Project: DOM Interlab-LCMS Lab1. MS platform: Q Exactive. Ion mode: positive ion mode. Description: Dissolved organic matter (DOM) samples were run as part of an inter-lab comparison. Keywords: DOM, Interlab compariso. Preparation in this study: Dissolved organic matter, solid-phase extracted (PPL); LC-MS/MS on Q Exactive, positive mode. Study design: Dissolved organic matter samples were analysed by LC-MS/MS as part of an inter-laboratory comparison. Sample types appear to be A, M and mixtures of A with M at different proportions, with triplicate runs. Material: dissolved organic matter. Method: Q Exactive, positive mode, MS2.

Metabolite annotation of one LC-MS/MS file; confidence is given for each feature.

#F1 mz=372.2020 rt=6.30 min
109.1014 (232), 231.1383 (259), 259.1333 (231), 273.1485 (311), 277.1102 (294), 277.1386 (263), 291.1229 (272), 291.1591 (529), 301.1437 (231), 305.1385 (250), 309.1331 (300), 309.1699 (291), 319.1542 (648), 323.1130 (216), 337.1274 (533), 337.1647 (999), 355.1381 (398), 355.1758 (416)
Likely formula C18H26O7 ([M+NH4]+, ion C18H30NO7+). Confidence 0.94.
Fragment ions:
  m/z 109.1014 C8H13+
  m/z 231.1383 C15H19O2+ (loss of C3H11NO5)
  m/z 259.1333 C16H19O3+ (loss of C2H11NO4)
  m/z 273.1485 C17H21O3+ (loss of CH9NO4)
  m/z 291.1229 C16H19O5+ (loss of C2H11NO2)
  m/z 291.1591 C17H23O4+ (loss of CH7NO3)
  m/z 301.1437 C18H21O4+ (loss of H9NO3)
  m/z 305.1385 C17H21O5+ (loss of CH9NO2)
  m/z 309.1331 C16H21O6+ (loss of C2H9NO)
  m/z 309.1699 C17H25O5+ (loss of CH5NO2)
  m/z 319.1542 C18H23O5+ (loss of 2 H2O + NH3)
  m/z 337.1647 C18H25O6+ (loss of H2O + NH3)
  m/z 355.1758 C18H27O7+ (loss of NH3)

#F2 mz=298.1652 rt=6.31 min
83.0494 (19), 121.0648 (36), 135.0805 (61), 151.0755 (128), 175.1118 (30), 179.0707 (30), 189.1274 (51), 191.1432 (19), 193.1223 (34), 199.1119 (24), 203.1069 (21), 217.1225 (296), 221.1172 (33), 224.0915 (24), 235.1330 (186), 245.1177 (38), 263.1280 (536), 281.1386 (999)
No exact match. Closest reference: Ambrosic acid, C=C(C(=O)O)C1CC2(C)C(=O)CCC23OC1CC3C ([M+NH4]+ 282.1700), shifted by +15.9949 (+O). 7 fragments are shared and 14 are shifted. That gives C15H20O5 ([M+NH4]+). The scaffold is a hypothesis.
Fragment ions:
  m/z 121.0648 C8H9O+ (loss of C7H15NO4)
  m/z 135.0805 C9H11O+ (loss of C6H13NO4)
  m/z 175.1118 C12H15O+ (loss of C3H9NO4)
  m/z 179.0707 C10H11O3+ (loss of C5H13NO2)
  m/z 189.1274 C13H17O+ (loss of C2H7NO4)
  m/z 191.1432 C13H19O+ (loss of C2H5NO4)
  m/z 193.1223 C12H17O2+ (loss of C3H7NO3)
  m/z 199.1119 C14H15O+ (loss of CH9NO4)
  m/z 203.1069 C13H15O2+ (loss of C2H9NO3)
  m/z 217.1225 C14H17O2+ (loss of CH7NO3)
  m/z 235.1330 C14H19O3+ (loss of CH5NO2)
  m/z 245.1177 C15H17O3+ (loss of 2 H2O + NH3)
  m/z 263.1280 C15H19O4+ (loss of H2O + NH3)
  m/z 281.1386 C15H21O5+ (loss of NH3)

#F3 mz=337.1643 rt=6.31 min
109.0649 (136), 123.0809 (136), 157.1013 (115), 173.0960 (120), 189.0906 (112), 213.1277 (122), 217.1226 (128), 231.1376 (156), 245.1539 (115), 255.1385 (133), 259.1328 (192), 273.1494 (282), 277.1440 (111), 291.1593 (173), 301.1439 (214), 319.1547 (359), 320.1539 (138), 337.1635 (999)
Ion formula C18H25O6+; adduct and structure open. Confidence 1.00. Possibly an in-source product of F1.
Fragment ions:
  m/z 109.0649 C7H9O+
  m/z 123.0809 C8H11O+
  m/z 157.1013 C12H13+ (loss of C6H12O6)
  m/z 173.0960 C12H13O+ (loss of C6H12O5)
  m/z 189.0906 C12H13O2+ (loss of C6H12O4)
  m/z 213.1277 C15H17O+ (loss of C3H8O5)
  m/z 217.1226 C14H17O2+ (loss of C4H8O4)
  m/z 231.1376 C15H19O2+ (loss of C3H6O4)
  m/z 245.1539 C16H21O2+ (loss of C2H4O4)
  m/z 255.1385 C17H19O2+ (loss of CH6O4)
  m/z 259.1328 C16H19O3+ (loss of C2H6O3)
  m/z 273.1494 C17H21O3+ (loss of CH2O2 + H2O)
  m/z 277.1440 C16H21O4+ (loss of C2H4O2)
  m/z 291.1593 C17H23O4+ (loss of CH2O2)
  m/z 301.1439 C18H21O4+ (loss of 2 H2O)
  m/z 319.1547 C18H23O5+ (loss of H2O)
  m/z 337.1635 C18H25O6+ (precursor)

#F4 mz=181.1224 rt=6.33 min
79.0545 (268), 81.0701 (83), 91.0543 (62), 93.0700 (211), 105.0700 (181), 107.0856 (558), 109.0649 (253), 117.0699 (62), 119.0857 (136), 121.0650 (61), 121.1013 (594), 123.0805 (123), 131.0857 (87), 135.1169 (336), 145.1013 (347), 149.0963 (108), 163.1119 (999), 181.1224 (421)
Ion formula C11H17O2+; adduct and structure open. May be an in-source fragment. Confidence 1.00.
Fragment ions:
  m/z 79.0545 C6H7+ (loss of C5H10O2)
  m/z 81.0701 C6H9+ (loss of C5H8O2)
  m/z 91.0543 C7H7+ (loss of C4H10O2)
  m/z 93.0700 C7H9+ (loss of C4H8O2)
  m/z 105.0700 C8H9+ (loss of C3H8O2)
  m/z 107.0856 C8H11+ (loss of C3H6O2)
  m/z 109.0649 C7H9O+ (loss of C4H8O)
  m/z 117.0699 C9H9+ (loss of C2H8O2)
  m/z 119.0857 C9H11+ (loss of C2H6O2)
  m/z 121.0650 C8H9O+ (loss of C3H8O)
  m/z 123.0805 C8H11O+ (loss of C3H6O)
  m/z 131.0857 C10H11+ (loss of CH6O2)
  m/z 135.1169 C10H15+ (loss of CH2O2)
  m/z 145.1013 C11H13+ (loss of 2 H2O)
  m/z 149.0963 C10H13O+ (loss of CH4O)
  m/z 163.1119 C11H15O+ (loss of H2O)
  m/z 181.1224 C11H17O2+ (precursor)

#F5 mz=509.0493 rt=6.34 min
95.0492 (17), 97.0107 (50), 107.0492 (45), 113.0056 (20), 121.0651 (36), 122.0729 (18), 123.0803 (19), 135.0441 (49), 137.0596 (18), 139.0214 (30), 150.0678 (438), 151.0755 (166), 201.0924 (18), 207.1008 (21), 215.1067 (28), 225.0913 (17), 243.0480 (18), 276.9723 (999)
Unknown.

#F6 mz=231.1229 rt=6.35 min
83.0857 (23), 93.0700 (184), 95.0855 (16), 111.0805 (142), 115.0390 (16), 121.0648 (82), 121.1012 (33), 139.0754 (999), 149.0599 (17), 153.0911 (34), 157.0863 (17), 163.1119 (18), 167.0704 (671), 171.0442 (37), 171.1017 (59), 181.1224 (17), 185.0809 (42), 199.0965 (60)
Likely formula C11H18O5 ([M+H]+, ion C11H19O5+). Confidence 0.99.
Fragment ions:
  m/z 93.0700 C7H9+ (loss of C4H10O5)
  m/z 111.0805 C7H11O+ (loss of C4H8O4)
  m/z 121.0648 C8H9O+ (loss of C3H10O4)
  m/z 139.0754 C8H11O2+ (loss of C3H8O3)
  m/z 167.0704 C9H11O3+ (loss of C2H8O2)
  m/z 171.1017 C9H15O3+ (loss of C2H4O2)
  m/z 185.0809 C9H13O4+ (loss of C2H6O)
  m/z 199.0965 C10H15O4+ (loss of CH4O)
Ranked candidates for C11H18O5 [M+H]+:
  18% dimethyl 4-oxononanedioate, COC(=O)CCCCC(=O)CCC(=O)OC
  82% not listed

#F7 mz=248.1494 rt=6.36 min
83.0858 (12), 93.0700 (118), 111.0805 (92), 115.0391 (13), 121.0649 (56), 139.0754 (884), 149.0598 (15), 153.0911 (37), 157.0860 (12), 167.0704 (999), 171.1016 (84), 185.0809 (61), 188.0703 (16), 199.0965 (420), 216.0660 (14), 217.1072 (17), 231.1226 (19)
Ion formula C11H22NO5+; adduct and structure open. Confidence 1.00.
Fragment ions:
  m/z 93.0700 C7H9+ (loss of C4H13NO5)
  m/z 111.0805 C7H11O+ (loss of C4H11NO4)
  m/z 121.0649 C8H9O+ (loss of C3H13NO4)
  m/z 139.0754 C8H11O2+ (loss of C3H11NO3)
  m/z 167.0704 C9H11O3+ (loss of C2H11NO2)
  m/z 171.1016 C9H15O3+ (loss of C2H7NO2)
  m/z 185.0809 C9H13O4+ (loss of C2H9NO)
  m/z 199.0965 C10H15O4+ (loss of CH7NO)

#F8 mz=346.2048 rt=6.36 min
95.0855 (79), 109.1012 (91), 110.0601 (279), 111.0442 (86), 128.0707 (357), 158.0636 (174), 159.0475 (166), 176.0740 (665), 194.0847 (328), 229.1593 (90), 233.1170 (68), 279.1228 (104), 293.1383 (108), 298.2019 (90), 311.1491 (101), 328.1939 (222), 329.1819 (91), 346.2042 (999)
Ion formula probably C17H32NO4S+. Confidence 0.56.
Fragment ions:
  m/z 95.0855 C7H11+
  m/z 109.1012 C8H13+
  m/z 110.0601 C6H8NO+
  m/z 111.0442 C6H7O2+
  m/z 128.0707 C6H10NO2+
  m/z 158.0636 C7H12NOS+ (loss of C10H20O3)
  m/z 159.0475 C7H11O2S+ (loss of C10H21NO2)
  m/z 176.0740 C7H14NO2S+ (loss of C10H18O2)
  m/z 194.0847 C7H16NO3S+ (loss of C10H16O)
  m/z 229.1593 C16H21O+ (loss of CH11NO3S)
  m/z 298.2019 C16H28NO4+ (loss of CH4S)
  m/z 328.1939 C17H30NO3S+ (loss of H2O)
  m/z 346.2042 C17H32NO4S+ (precursor)

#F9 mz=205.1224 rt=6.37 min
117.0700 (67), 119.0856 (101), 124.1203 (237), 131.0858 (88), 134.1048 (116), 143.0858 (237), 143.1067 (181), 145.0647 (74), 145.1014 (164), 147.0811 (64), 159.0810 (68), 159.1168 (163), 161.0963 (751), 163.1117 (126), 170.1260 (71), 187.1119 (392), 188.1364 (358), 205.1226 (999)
Ion formula C13H17O2+; adduct and structure open. Confidence 1.00.
Fragment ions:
  m/z 117.0700 C9H9+ (loss of C4H8O2)
  m/z 119.0856 C9H11+ (loss of C4H6O2)
  m/z 131.0858 C10H11+ (loss of C3H6O2)
  m/z 143.0858 C11H11+ (loss of C2H6O2)
  m/z 145.0647 C10H9O+ (loss of C3H8O)
  m/z 145.1014 C11H13+ (loss of C2H4O2)
  m/z 147.0811 C10H11O+ (loss of C3H6O)
  m/z 159.0810 C11H11O+ (loss of C2H6O)
  m/z 159.1168 C12H15+ (loss of CH2O2)
  m/z 161.0963 C11H13O+ (loss of C2H4O)
  m/z 163.1117 C11H15O+ (loss of C2H2O)
  m/z 187.1119 C13H15O+ (loss of H2O)
  m/z 205.1226 C13H17O2+ (precursor)

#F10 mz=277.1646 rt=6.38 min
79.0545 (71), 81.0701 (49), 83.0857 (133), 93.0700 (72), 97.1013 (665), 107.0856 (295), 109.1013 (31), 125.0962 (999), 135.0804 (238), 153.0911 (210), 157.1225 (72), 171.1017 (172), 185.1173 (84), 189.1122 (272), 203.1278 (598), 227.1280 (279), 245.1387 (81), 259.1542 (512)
Likely formula C13H24O6 ([M+H]+, ion C13H25O6+). Confidence 0.98.
Fragment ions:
  m/z 79.0545 C6H7+ (loss of C7H18O6)
  m/z 81.0701 C6H9+ (loss of C7H16O6)
  m/z 83.0857 C6H11+ (loss of C7H14O6)
  m/z 93.0700 C7H9+ (loss of C6H16O6)
  m/z 97.1013 C7H13+ (loss of C6H12O6)
  m/z 107.0856 C8H11+ (loss of C5H14O6)
  m/z 125.0962 C8H13O+ (loss of C5H12O5)
  m/z 135.0804 C9H11O+ (loss of C4H14O5)
  m/z 157.1225 C9H17O2+ (loss of C4H8O4)
  m/z 171.1017 C9H15O3+ (loss of C4H10O3)
  m/z 185.1173 C10H17O3+ (loss of C3H8O3)
  m/z 189.1122 C9H17O4+ (loss of C4H8O2)
  m/z 203.1278 C10H19O4+ (loss of C3H6O2)
  m/z 227.1280 C12H19O4+ (loss of CH6O2)
  m/z 245.1387 C12H21O5+ (loss of CH4O)
  m/z 259.1542 C13H23O5+ (loss of H2O)
Ranked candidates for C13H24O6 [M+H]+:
  14% 9-O-(2,3-dihydroxypropyl) 1-O-methyl nonanedioate, COC(=O)CCCCCCCC(=O)OCC(O)CO (in silico)
  86% not listed

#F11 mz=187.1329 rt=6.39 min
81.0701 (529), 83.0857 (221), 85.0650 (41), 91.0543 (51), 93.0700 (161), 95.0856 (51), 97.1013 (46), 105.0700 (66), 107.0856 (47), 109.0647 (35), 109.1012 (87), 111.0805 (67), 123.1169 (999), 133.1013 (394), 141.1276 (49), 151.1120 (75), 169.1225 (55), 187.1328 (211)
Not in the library, but it fragments like 3-hydroxy-8-undecenoic acid (CCC=CCCCCC(O)CC(=O)O) offset by -14.0157 = -CH2. (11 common, 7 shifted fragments) That gives C10H18O3 ([M+H]+). The link is tentative.
Fragment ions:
  m/z 81.0701 C6H9+ (loss of C4H10O3)
  m/z 83.0857 C6H11+ (loss of C4H8O3)
  m/z 85.0650 C5H9O+ (loss of C5H10O2)
  m/z 91.0543 C7H7+ (loss of C3H12O3)
  m/z 93.0700 C7H9+ (loss of C3H10O3)
  m/z 95.0856 C7H11+ (loss of C3H8O3)
  m/z 97.1013 C7H13+ (loss of C3H6O3)
  m/z 105.0700 C8H9+ (loss of C2H10O3)
  m/z 107.0856 C8H11+ (loss of C2H8O3)
  m/z 109.0647 C7H9O+ (loss of C3H10O2)
  m/z 109.1012 C8H13+ (loss of C2H6O3)
  m/z 123.1169 C9H15+ (loss of CH2O2 + H2O)
  m/z 133.1013 C10H13+ (loss of 3 H2O)
  m/z 141.1276 C9H17O+ (loss of CH2O2)
  m/z 151.1120 C10H15O+ (loss of 2 H2O)
  m/z 169.1225 C10H17O2+ (loss of H2O)
  m/z 187.1328 C10H19O3+ (precursor)

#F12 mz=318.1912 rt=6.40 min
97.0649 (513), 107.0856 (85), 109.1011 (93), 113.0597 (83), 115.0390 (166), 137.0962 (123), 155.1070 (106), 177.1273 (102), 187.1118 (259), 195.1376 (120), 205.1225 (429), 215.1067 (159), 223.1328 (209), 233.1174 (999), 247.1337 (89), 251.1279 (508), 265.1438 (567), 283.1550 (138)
Ion formula C15H28NO6+; adduct and structure open. Confidence 1.00.
Fragment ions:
  m/z 97.0649 C6H9O+
  m/z 107.0856 C8H11+
  m/z 109.1011 C8H13+
  m/z 113.0597 C6H9O2+
  m/z 115.0390 C5H7O3+
  m/z 137.0962 C9H13O+ (loss of C6H15NO5)
  m/z 155.1070 C9H15O2+ (loss of C6H13NO4)
  m/z 177.1273 C12H17O+ (loss of C3H11NO5)
  m/z 187.1118 C13H15O+ (loss of C2H13NO5)
  m/z 195.1376 C12H19O2+ (loss of C3H9NO4)
  m/z 205.1225 C13H17O2+ (loss of C2H11NO4)
  m/z 215.1067 C14H15O2+ (loss of CH13NO4)
  m/z 223.1328 C13H19O3+ (loss of C2H9NO3)
  m/z 233.1174 C14H17O3+ (loss of CH11NO3)
  m/z 247.1337 C15H19O3+ (loss of H9NO3)
  m/z 251.1279 C14H19O4+ (loss of CH9NO2)
  m/z 265.1438 C15H21O4+ (loss of 2 H2O + NH3)
  m/z 283.1550 C15H23O5+ (loss of H2O + NH3)

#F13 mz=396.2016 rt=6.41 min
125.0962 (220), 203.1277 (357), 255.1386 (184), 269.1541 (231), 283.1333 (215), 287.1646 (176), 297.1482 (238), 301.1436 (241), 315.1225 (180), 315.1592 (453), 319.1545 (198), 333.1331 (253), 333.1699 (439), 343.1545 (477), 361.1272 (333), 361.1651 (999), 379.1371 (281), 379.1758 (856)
Likely formula C20H26O7 ([M+NH4]+, ion C20H30NO7+). Confidence 0.96.
Fragment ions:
  m/z 125.0962 C8H13O+
  m/z 203.1277 C10H19O4+ (loss of C10H11NO3)
  m/z 255.1386 C17H19O2+ (loss of C3H11NO5)
  m/z 269.1541 C18H21O2+ (loss of C2H9NO5)
  m/z 283.1333 C18H19O3+ (loss of C2H11NO4)
  m/z 287.1646 C18H23O3+ (loss of C2H7NO4)
  m/z 297.1482 C19H21O3+ (loss of CH9NO4)
  m/z 301.1436 C18H21O4+ (loss of C2H9NO3)
  m/z 315.1225 C18H19O5+ (loss of C2H11NO2)
  m/z 315.1592 C19H23O4+ (loss of CH7NO3)
  m/z 319.1545 C18H23O5+ (loss of C2H7NO2)
  m/z 333.1331 C18H21O6+ (loss of C2H9NO)
  m/z 333.1699 C19H25O5+ (loss of CH5NO2)
  m/z 343.1545 C20H23O5+ (loss of 2 H2O + NH3)
  m/z 361.1651 C20H25O6+ (loss of H2O + NH3)
  m/z 379.1758 C20H27O7+ (loss of NH3)

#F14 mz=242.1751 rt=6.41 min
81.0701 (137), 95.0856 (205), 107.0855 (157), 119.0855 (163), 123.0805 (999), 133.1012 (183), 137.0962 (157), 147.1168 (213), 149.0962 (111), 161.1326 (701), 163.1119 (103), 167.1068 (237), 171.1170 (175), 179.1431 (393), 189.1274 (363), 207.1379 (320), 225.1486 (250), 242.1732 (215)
Ion formula C13H24NO3+; adduct and structure open. Confidence 0.99.
Fragment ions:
  m/z 81.0701 C6H9+ (loss of C7H15NO3)
  m/z 95.0856 C7H11+ (loss of C6H13NO3)
  m/z 107.0855 C8H11+ (loss of C5H13NO3)
  m/z 119.0855 C9H11+ (loss of C4H13NO3)
  m/z 123.0805 C8H11O+ (loss of C5H13NO2)
  m/z 133.1012 C10H13+ (loss of C3H11NO3)
  m/z 137.0962 C9H13O+ (loss of C4H11NO2)
  m/z 147.1168 C11H15+ (loss of C2H9NO3)
  m/z 149.0962 C10H13O+ (loss of C3H11NO2)
  m/z 161.1326 C12H17+ (loss of CH7NO3)
  m/z 163.1119 C11H15O+ (loss of C2H9NO2)
  m/z 167.1068 C10H15O2+ (loss of C3H9NO)
  m/z 171.1170 C13H15+ (loss of H9NO3)
  m/z 179.1431 C12H19O+ (loss of CH5NO2)
  m/z 189.1274 C13H17O+ (loss of 2 H2O + NH3)
  m/z 207.1379 C13H19O2+ (loss of H2O + NH3)
  m/z 225.1486 C13H21O3+ (loss of NH3)
  m/z 242.1732 C13H24NO3+ (precursor)

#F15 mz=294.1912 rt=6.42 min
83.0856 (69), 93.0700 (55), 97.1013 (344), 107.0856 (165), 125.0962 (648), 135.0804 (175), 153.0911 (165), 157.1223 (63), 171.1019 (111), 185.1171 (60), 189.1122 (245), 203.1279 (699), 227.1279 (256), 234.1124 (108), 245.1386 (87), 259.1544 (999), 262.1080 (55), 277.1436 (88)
Likely formula C13H24O6 ([M+NH4]+, ion C13H28NO6+). Confidence 0.97.
Fragment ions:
  m/z 83.0856 C6H11+
  m/z 93.0700 C7H9+
  m/z 97.1013 C7H13+ (loss of C6H15NO6)
  m/z 107.0856 C8H11+ (loss of C5H17NO6)
  m/z 125.0962 C8H13O+ (loss of C5H15NO5)
  m/z 135.0804 C9H11O+ (loss of C4H17NO5)
  m/z 153.0911 C9H13O2+ (loss of C4H15NO4)
  m/z 157.1223 C9H17O2+ (loss of C4H11NO4)
  m/z 185.1171 C10H17O3+ (loss of C3H11NO3)
  m/z 189.1122 C9H17O4+ (loss of C4H11NO2)
  m/z 203.1279 C10H19O4+ (loss of C3H9NO2)
  m/z 227.1279 C12H19O4+ (loss of CH9NO2)
  m/z 245.1386 C12H21O5+ (loss of CH7NO)
  m/z 259.1544 C13H23O5+ (loss of H2O + NH3)
Ranked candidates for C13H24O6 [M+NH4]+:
  9% 9-O-(2,3-dihydroxypropyl) 1-O-methyl nonanedioate, COC(=O)CCCCCCCC(=O)OCC(O)CO (in silico)
  3% COC(=O)CCCCCCCC(=O)OC(CO)CO (in silico)
  88% not listed

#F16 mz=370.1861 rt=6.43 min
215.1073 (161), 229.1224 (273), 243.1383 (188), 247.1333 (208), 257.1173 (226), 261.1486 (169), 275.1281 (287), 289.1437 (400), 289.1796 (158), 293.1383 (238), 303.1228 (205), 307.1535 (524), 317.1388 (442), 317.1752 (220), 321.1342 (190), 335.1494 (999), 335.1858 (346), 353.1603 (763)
Likely formula C18H24O7 ([M+NH4]+, ion C18H28NO7+). Confidence 0.98.
Fragment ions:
  m/z 229.1224 C15H17O2+ (loss of C3H11NO5)
  m/z 243.1383 C16H19O2+ (loss of C2H9NO5)
  m/z 247.1333 C15H19O3+ (loss of C3H9NO4)
  m/z 257.1173 C16H17O3+ (loss of C2H11NO4)
  m/z 261.1486 C16H21O3+ (loss of C2H7NO4)
  m/z 275.1281 C16H19O4+ (loss of C2H9NO3)
  m/z 289.1437 C17H21O4+ (loss of CH7NO3)
  m/z 293.1383 C16H21O5+ (loss of C2H7NO2)
  m/z 303.1228 C17H19O5+ (loss of CH9NO2)
  m/z 307.1535 C17H23O5+ (loss of CH5NO2)
  m/z 317.1388 C18H21O5+ (loss of 2 H2O + NH3)
  m/z 321.1342 C17H21O6+ (loss of CH7NO)
  m/z 335.1494 C18H23O6+ (loss of H2O + NH3)
  m/z 353.1603 C18H25O7+ (loss of NH3)

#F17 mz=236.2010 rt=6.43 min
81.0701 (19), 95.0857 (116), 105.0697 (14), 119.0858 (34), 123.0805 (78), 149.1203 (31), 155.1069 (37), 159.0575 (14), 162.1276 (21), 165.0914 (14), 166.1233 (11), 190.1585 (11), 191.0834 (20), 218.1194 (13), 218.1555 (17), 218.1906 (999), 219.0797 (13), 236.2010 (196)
Likely formula C15H25NO ([M+H]+, ion C15H26NO+). Confidence 0.73.
Fragment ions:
  m/z 95.0857 C7H11+ (loss of C8H15NO)
  m/z 123.0805 C8H11O+ (loss of C7H15N)
  m/z 218.1906 C15H24N+ (loss of H2O)
  m/z 236.2010 C15H26NO+ (precursor)

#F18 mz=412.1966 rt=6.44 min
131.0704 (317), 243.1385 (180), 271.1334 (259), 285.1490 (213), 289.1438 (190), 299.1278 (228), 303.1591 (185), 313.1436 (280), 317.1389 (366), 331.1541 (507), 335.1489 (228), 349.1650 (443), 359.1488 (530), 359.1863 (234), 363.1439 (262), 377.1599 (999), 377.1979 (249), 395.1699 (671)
Likely formula C20H26O8 ([M+NH4]+, ion C20H30NO8+). Confidence 0.96.
Fragment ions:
  m/z 131.0704 C6H11O3+
  m/z 243.1385 C16H19O2+ (loss of C4H11NO6)
  m/z 271.1334 C17H19O3+ (loss of C3H11NO5)
  m/z 285.1490 C18H21O3+ (loss of C2H9NO5)
  m/z 289.1438 C17H21O4+ (loss of C3H9NO4)
  m/z 299.1278 C18H19O4+ (loss of C2H11NO4)
  m/z 303.1591 C18H23O4+ (loss of C2H7NO4)
  m/z 313.1436 C19H21O4+ (loss of CH9NO4)
  m/z 317.1389 C18H21O5+ (loss of C2H9NO3)
  m/z 331.1541 C19H23O5+ (loss of CH7NO3)
  m/z 335.1489 C18H23O6+ (loss of C2H7NO2)
  m/z 349.1650 C19H25O6+ (loss of CH5NO2)
  m/z 359.1488 C20H23O6+ (loss of 2 H2O + NH3)
  m/z 363.1439 C19H23O7+ (loss of CH7NO)
  m/z 377.1599 C20H25O7+ (loss of H2O + NH3)
  m/z 395.1699 C20H27O8+ (loss of NH3)

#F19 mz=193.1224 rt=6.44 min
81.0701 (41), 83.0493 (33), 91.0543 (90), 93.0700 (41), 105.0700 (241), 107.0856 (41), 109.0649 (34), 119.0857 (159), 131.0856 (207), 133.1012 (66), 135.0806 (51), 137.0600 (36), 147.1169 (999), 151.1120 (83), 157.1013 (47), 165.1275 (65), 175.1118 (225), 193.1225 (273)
Ion formula C12H17O2+; adduct and structure open. May be an in-source fragment. Confidence 1.00.
Fragment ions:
  m/z 81.0701 C6H9+ (loss of C6H8O2)
  m/z 91.0543 C7H7+ (loss of C5H10O2)
  m/z 93.0700 C7H9+ (loss of C5H8O2)
  m/z 105.0700 C8H9+ (loss of C4H8O2)
  m/z 107.0856 C8H11+ (loss of C4H6O2)
  m/z 119.0857 C9H11+ (loss of C3H6O2)
  m/z 131.0856 C10H11+ (loss of C2H6O2)
  m/z 133.1012 C10H13+ (loss of C2H4O2)
  m/z 135.0806 C9H11O+ (loss of C3H6O)
  m/z 147.1169 C11H15+ (loss of CH2O2)
  m/z 151.1120 C10H15O+ (loss of C2H2O)
  m/z 157.1013 C12H13+ (loss of 2 H2O)
  m/z 165.1275 C11H17O+ (loss of CO)
  m/z 175.1118 C12H15O+ (loss of H2O)
  m/z 193.1225 C12H17O2+ (precursor)

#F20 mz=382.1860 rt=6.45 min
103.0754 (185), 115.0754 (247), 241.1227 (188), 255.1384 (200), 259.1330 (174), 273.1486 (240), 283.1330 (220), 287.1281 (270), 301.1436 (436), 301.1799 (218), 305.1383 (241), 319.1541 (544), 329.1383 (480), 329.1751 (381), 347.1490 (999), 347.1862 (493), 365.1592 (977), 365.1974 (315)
Likely formula C19H24O7 ([M+NH4]+, ion C19H28NO7+). Confidence 0.94.
Fragment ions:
  m/z 103.0754 C5H11O2+
  m/z 115.0754 C6H11O2+
  m/z 241.1227 C16H17O2+ (loss of C3H11NO5)
  m/z 255.1384 C17H19O2+ (loss of C2H9NO5)
  m/z 259.1330 C16H19O3+ (loss of C3H9NO4)
  m/z 273.1486 C17H21O3+ (loss of C2H7NO4)
  m/z 283.1330 C18H19O3+ (loss of CH9NO4)
  m/z 287.1281 C17H19O4+ (loss of C2H9NO3)
  m/z 301.1436 C18H21O4+ (loss of CH7NO3)
  m/z 305.1383 C17H21O5+ (loss of C2H7NO2)
  m/z 319.1541 C18H23O5+ (loss of CH5NO2)
  m/z 329.1383 C19H21O5+ (loss of 2 H2O + NH3)
  m/z 347.1490 C19H23O6+ (loss of H2O + NH3)
  m/z 365.1592 C19H25O7+ (loss of NH3)

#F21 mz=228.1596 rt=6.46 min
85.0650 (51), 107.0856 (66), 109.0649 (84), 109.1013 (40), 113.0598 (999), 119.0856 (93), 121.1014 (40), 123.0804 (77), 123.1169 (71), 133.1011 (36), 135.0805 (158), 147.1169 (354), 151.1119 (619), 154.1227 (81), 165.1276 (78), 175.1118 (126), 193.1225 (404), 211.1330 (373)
Ion formula C12H22NO3+; adduct and structure open. Confidence 1.00.
Fragment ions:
  m/z 85.0650 C5H9O+ (loss of C7H13NO2)
  m/z 107.0856 C8H11+ (loss of C4H11NO3)
  m/z 109.0649 C7H9O+ (loss of C5H13NO2)
  m/z 109.1013 C8H13+ (loss of C4H9NO3)
  m/z 113.0598 C6H9O2+ (loss of C6H13NO)
  m/z 119.0856 C9H11+ (loss of C3H11NO3)
  m/z 123.0804 C8H11O+ (loss of C4H11NO2)
  m/z 123.1169 C9H15+ (loss of C3H7NO3)
  m/z 135.0805 C9H11O+ (loss of C3H11NO2)
  m/z 147.1169 C11H15+ (loss of CH7NO3)
  m/z 151.1119 C10H15O+ (loss of C2H7NO2)
  m/z 154.1227 C9H16NO+ (loss of C3H6O2)
  m/z 165.1276 C11H17O+ (loss of CH5NO2)
  m/z 175.1118 C12H15O+ (loss of 2 H2O + NH3)
  m/z 193.1225 C12H17O2+ (loss of H2O + NH3)
  m/z 211.1330 C12H19O3+ (loss of NH3)

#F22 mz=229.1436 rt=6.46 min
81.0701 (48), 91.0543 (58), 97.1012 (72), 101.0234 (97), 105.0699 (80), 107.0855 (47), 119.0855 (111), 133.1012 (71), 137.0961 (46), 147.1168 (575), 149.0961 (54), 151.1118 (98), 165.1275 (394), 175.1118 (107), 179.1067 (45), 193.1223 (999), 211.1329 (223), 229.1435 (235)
Ion formula C12H21O4+; adduct and structure open. Confidence 1.00.
Fragment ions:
  m/z 81.0701 C6H9+ (loss of C6H12O4)
  m/z 91.0543 C7H7+ (loss of C5H14O4)
  m/z 97.1012 C7H13+ (loss of C5H8O4)
  m/z 101.0234 C4H5O3+ (loss of C8H16O)
  m/z 105.0699 C8H9+ (loss of C4H12O4)
  m/z 107.0855 C8H11+ (loss of C4H10O4)
  m/z 119.0855 C9H11+ (loss of C3H10O4)
  m/z 133.1012 C10H13+ (loss of C2H8O4)
  m/z 137.0961 C9H13O+ (loss of C3H8O3)
  m/z 147.1168 C11H15+ (loss of CH6O4)
  m/z 149.0961 C10H13O+ (loss of C2H8O3)
  m/z 151.1118 C10H15O+ (loss of C2H6O3)
  m/z 165.1275 C11H17O+ (loss of CH2O2 + H2O)
  m/z 175.1118 C12H15O+ (loss of 3 H2O)
  m/z 179.1067 C11H15O2+ (loss of CH6O2)
  m/z 193.1223 C12H17O2+ (loss of 2 H2O)
  m/z 211.1329 C12H19O3+ (loss of H2O)
  m/z 229.1435 C12H21O4+ (precursor)

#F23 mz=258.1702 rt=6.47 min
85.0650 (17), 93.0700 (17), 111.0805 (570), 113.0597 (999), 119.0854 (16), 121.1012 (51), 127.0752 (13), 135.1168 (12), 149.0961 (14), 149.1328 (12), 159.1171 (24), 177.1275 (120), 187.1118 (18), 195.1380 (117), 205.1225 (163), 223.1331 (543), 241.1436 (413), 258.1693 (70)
Ion formula C13H24NO4+; adduct and structure open. Likely class: Lactones. Confidence 1.00.
Fragment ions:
  m/z 111.0805 C7H11O+ (loss of C6H13NO3)
  m/z 113.0597 C6H9O2+ (loss of C7H15NO2)
  m/z 177.1275 C12H17O+ (loss of CH7NO3)
  m/z 195.1380 C12H19O2+ (loss of CH5NO2)
  m/z 205.1225 C13H17O2+ (loss of 2 H2O + NH3)
  m/z 223.1331 C13H19O3+ (loss of H2O + NH3)
  m/z 241.1436 C13H21O4+ (loss of NH3)
  m/z 258.1693 C13H24NO4+ (precursor)

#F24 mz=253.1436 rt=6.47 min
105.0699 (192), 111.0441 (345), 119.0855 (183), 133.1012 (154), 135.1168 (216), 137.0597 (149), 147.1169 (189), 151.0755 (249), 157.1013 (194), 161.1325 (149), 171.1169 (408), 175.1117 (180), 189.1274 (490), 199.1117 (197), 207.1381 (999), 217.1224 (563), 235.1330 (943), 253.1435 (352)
Ion formula C14H21O4+; adduct and structure open. Confidence 1.00.
Fragment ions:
  m/z 105.0699 C8H9+ (loss of C6H12O4)
  m/z 111.0441 C6H7O2+ (loss of C8H14O2)
  m/z 119.0855 C9H11+ (loss of C5H10O4)
  m/z 133.1012 C10H13+ (loss of C4H8O4)
  m/z 135.1168 C10H15+ (loss of C4H6O4)
  m/z 137.0597 C8H9O2+ (loss of C6H12O2)
  m/z 147.1169 C11H15+ (loss of C3H6O4)
  m/z 151.0755 C9H11O2+ (loss of C5H10O2)
  m/z 157.1013 C12H13+ (loss of C2H8O4)
  m/z 161.1325 C12H17+ (loss of C2H4O4)
  m/z 171.1169 C13H15+ (loss of CH6O4)
  m/z 175.1117 C12H15O+ (loss of C2H6O3)
  m/z 189.1274 C13H17O+ (loss of CH2O2 + H2O)
  m/z 199.1117 C14H15O+ (loss of 3 H2O)
  m/z 207.1381 C13H19O2+ (loss of CH2O2)
  m/z 217.1224 C14H17O2+ (loss of 2 H2O)
  m/z 235.1330 C14H19O3+ (loss of H2O)
  m/z 253.1435 C14H21O4+ (precursor)

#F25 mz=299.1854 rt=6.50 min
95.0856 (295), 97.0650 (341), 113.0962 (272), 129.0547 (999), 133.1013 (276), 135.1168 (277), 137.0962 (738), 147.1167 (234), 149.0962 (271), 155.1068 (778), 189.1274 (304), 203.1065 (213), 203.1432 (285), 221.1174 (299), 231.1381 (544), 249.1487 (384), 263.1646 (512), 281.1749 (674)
Ion formula C16H27O5+; adduct and structure open. Confidence 1.00.
Fragment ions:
  m/z 95.0856 C7H11+
  m/z 97.0650 C6H9O+
  m/z 113.0962 C7H13O+ (loss of C9H14O4)
  m/z 129.0547 C6H9O3+ (loss of C10H18O2)
  m/z 133.1013 C10H13+ (loss of C6H14O5)
  m/z 135.1168 C10H15+ (loss of C6H12O5)
  m/z 137.0962 C9H13O+ (loss of C7H14O4)
  m/z 147.1167 C11H15+ (loss of C5H12O5)
  m/z 149.0962 C10H13O+ (loss of C6H14O4)
  m/z 155.1068 C9H15O2+ (loss of C7H12O3)
  m/z 189.1274 C13H17O+ (loss of C3H10O4)
  m/z 203.1065 C13H15O2+ (loss of C3H12O3)
  m/z 203.1432 C14H19O+ (loss of C2H8O4)
  m/z 221.1174 C13H17O3+ (loss of C3H10O2)
  m/z 231.1381 C15H19O2+ (loss of CH8O3)
  m/z 249.1487 C15H21O3+ (loss of CH6O2)
  m/z 263.1646 C16H23O3+ (loss of 2 H2O)
  m/z 281.1749 C16H25O4+ (loss of H2O)

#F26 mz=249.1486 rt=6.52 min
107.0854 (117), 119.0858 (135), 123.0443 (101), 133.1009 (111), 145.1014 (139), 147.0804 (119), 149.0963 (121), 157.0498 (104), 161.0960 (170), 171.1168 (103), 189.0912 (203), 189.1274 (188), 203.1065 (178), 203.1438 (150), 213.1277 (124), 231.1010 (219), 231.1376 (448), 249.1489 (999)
Ion formula C15H21O3+; adduct and structure open. Confidence 1.00. Possibly an in-source product of F25.
Fragment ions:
  m/z 107.0854 C8H11+ (loss of C7H10O3)
  m/z 119.0858 C9H11+ (loss of C6H10O3)
  m/z 123.0443 C7H7O2+ (loss of C8H14O)
  m/z 133.1009 C10H13+ (loss of C5H8O3)
  m/z 145.1014 C11H13+ (loss of C4H8O3)
  m/z 147.0804 C10H11O+ (loss of C5H10O2)
  m/z 149.0963 C10H13O+ (loss of C5H8O2)
  m/z 161.0960 C11H13O+ (loss of C4H8O2)
  m/z 171.1168 C13H15+ (loss of C2H6O3)
  m/z 189.0912 C12H13O2+ (loss of C3H8O)
  m/z 189.1274 C13H17O+ (loss of C2H4O2)
  m/z 203.1065 C13H15O2+ (loss of C2H6O)
  m/z 203.1438 C14H19O+ (loss of CH2O2)
  m/z 213.1277 C15H17O+ (loss of 2 H2O)
  m/z 231.1376 C15H19O2+ (loss of H2O)
  m/z 249.1489 C15H21O3+ (precursor)

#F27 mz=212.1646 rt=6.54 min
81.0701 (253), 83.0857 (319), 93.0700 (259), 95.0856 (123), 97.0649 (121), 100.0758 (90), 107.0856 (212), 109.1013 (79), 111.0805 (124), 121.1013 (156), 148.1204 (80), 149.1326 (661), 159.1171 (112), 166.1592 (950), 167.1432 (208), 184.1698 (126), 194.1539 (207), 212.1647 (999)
Ion formula C12H22NO2+; adduct and structure open. Confidence 1.00.
Fragment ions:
  m/z 81.0701 C6H9+ (loss of C6H13NO2)
  m/z 83.0857 C6H11+ (loss of C6H11NO2)
  m/z 93.0700 C7H9+ (loss of C5H13NO2)
  m/z 95.0856 C7H11+ (loss of C5H11NO2)
  m/z 97.0649 C6H9O+ (loss of C6H13NO)
  m/z 100.0758 C5H10NO+ (loss of C7H12O)
  m/z 107.0856 C8H11+ (loss of C4H11NO2)
  m/z 109.1013 C8H13+ (loss of C4H9NO2)
  m/z 111.0805 C7H11O+ (loss of C5H11NO)
  m/z 149.1326 C11H17+ (loss of CH5NO2)
  m/z 159.1171 C12H15+ (loss of 2 H2O + NH3)
  m/z 166.1592 C11H20N+ (loss of CH2O2)
  m/z 167.1432 C11H19O+ (loss of CH3NO)
  m/z 184.1698 C11H22NO+ (loss of CO)
  m/z 194.1539 C12H20NO+ (loss of H2O)
  m/z 212.1647 C12H22NO2+ (precursor)

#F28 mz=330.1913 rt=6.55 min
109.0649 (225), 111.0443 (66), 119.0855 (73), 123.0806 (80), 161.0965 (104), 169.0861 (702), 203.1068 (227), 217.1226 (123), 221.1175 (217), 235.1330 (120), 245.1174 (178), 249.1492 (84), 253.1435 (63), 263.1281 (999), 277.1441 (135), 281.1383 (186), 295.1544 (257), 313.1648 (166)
Likely formula C16H24O6 ([M+NH4]+, ion C16H28NO6+). Confidence 0.98.
Fragment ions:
  m/z 109.0649 C7H9O+
  m/z 111.0443 C6H7O2+
  m/z 119.0855 C9H11+
  m/z 123.0806 C8H11O+
  m/z 161.0965 C11H13O+ (loss of C5H15NO5)
  m/z 169.0861 C9H13O3+ (loss of C7H15NO3)
  m/z 203.1068 C13H15O2+ (loss of C3H13NO4)
  m/z 217.1226 C14H17O2+ (loss of C2H11NO4)
  m/z 221.1175 C13H17O3+ (loss of C3H11NO3)
  m/z 235.1330 C14H19O3+ (loss of C2H9NO3)
  m/z 245.1174 C15H17O3+ (loss of CH11NO3)
  m/z 249.1492 C15H21O3+ (loss of CH7NO3)
  m/z 253.1435 C14H21O4+ (loss of C2H7NO2)
  m/z 263.1281 C15H19O4+ (loss of CH9NO2)
  m/z 277.1441 C16H21O4+ (loss of 2 H2O + NH3)
  m/z 281.1383 C15H21O5+ (loss of CH7NO)
  m/z 295.1544 C16H23O5+ (loss of H2O + NH3)
  m/z 313.1648 C16H25O6+ (loss of NH3)

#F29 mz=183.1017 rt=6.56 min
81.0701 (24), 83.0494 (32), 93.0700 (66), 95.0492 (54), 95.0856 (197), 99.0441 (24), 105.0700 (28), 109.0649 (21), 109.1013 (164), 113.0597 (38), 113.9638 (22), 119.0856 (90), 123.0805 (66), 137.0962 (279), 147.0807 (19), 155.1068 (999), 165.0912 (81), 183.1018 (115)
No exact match. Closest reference: Safranal, CC1=C(C=O)C(C)(C)CC=C1 ([M+H]+ 151.1117), shifted by +31.9898 (+O2). (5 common, 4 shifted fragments) Likely C10H14O3, observed as [M+H]+. Probably two more oxygens; the site is not known. The link is tentative.
Fragment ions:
  m/z 81.0701 C6H9+ (loss of C4H6O3)
  m/z 93.0700 C7H9+ (loss of C3H6O3)
  m/z 95.0856 C7H11+ (loss of C3H4O3)
  m/z 99.0441 C5H7O2+ (loss of C5H8O)
  m/z 105.0700 C8H9+ (loss of C2H6O3)
  m/z 109.0649 C7H9O+ (loss of C3H6O2)
  m/z 109.1013 C8H13+ (loss of C2H2O3)
  m/z 113.0597 C6H9O2+ (loss of C4H6O)
  m/z 123.0805 C8H11O+ (loss of C2H4O2)
  m/z 155.1068 C9H15O2+ (loss of CO)
  m/z 165.0912 C10H13O2+ (loss of H2O)
  m/z 183.1018 C10H15O3+ (precursor)
